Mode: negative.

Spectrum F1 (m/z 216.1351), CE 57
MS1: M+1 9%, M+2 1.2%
Peak: 54.0327 / 10; Peak: 54.0351 / 11; Peak: 72.0445 / 10; Peak: 87.0554 / 23 C3H7N2O-; Peak: 88.0395 / 362 C3H6NO2-; Peak: 97.0758 / 17 C5H9N2-; Peak: 99.0554 / 10; Peak: 144.1134 / 25 C6H14N3O- loss of C3H4O2; Peak: 145.0979 / 37 C6H13N2O2- loss of C3H5NO; Peak: 155.1186 / 21 C8H15N2O- loss of CH3NO2; Peak: 172.1450 / 125 C8H18N3O- loss of CO2; Peak: 216.1351 / 999 C9H18N3O3- (precursor)
Call: Ion formula C9H18N3O3-; adduct and structure open. May be an in-source fragment. (p = 1.00). tR 178 s.

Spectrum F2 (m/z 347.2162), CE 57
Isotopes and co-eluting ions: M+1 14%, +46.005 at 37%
Peak: 128.0342 / 169 C5H6NO3-; Peak: 131.0819 / 887 C5H11N2O2-; Peak: 135.8642 / 149; Peak: 173.1041 / 999 C6H13N4O2-; Peak: 329.1084 / 255
Call: Ion formula C12H27N8O4-; adduct and structure open. Another ion of the same compound would help confirm this. (p = 0.98). tR 178 s.

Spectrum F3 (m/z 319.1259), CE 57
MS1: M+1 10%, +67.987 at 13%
Peak: 50.0639 / 28; Peak: 58.0287 / 41 C2H4NO-; Peak: 68.0416 / 27; Peak: 72.0079 / 32 C2H2NO2-; Peak: 73.0397 / 46 C2H5N2O-; Peak: 74.0238 / 161 C2H4NO2-; Peak: 79.0850 / 27; Peak: 85.0400 / 40 C3H5N2O-; Peak: 87.0554 / 130 C3H7N2O-; Peak: 99.0557 / 45 C4H7N2O-; Peak: 104.0346 / 145 C3H6NO3-; Peak: 113.0350 / 56 C4H5N2O2-; Peak: 127.0508 / 336 C5H7N2O2-; Peak: 128.0351 / 40 C5H6NO3-; Peak: 144.0771 / 118 C5H10N3O2-; Peak: 156.0765 / 36 C6H10N3O2-; Peak: 184.0721 / 231 C7H10N3O3-; Peak: 214.0818 / 162 C8H12N3O4-; Peak: 232.0942 / 86; Peak: 289.1163 / 327; Peak: 319.1259 / 999 C11H19N4O7- (precursor)
Call: C11H19N4O7-; most likely C11H20N4O7 as [M-H]-. No structure assigned. (p = 0.99). tR 179 s.
Possible structures for C11H20N4O7 [M-H]- (probability): 0.10 Ser-Gln-Ser, NC(=O)CCC(NC(=O)C(N)CO)C(=O)NC(CO)C(=O)O; 0.90 none of these

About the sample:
Instrument: Thermo Q Exactive HF hybrid Orbitrap
Study design: Brain Heart Infusion bacterial growth medium was spiked with individual drugs to test whether drugs remain intact. These medium-only samples were compared with drug-treated stool-derived communities from another study. Each drug was run in positive and negative HILIC mode.
Sample: medium: Brain Heart Infusion; treatment: Clotrimazole; material: bacterial growth medium; dose: 20 µM; run type: medium control
Data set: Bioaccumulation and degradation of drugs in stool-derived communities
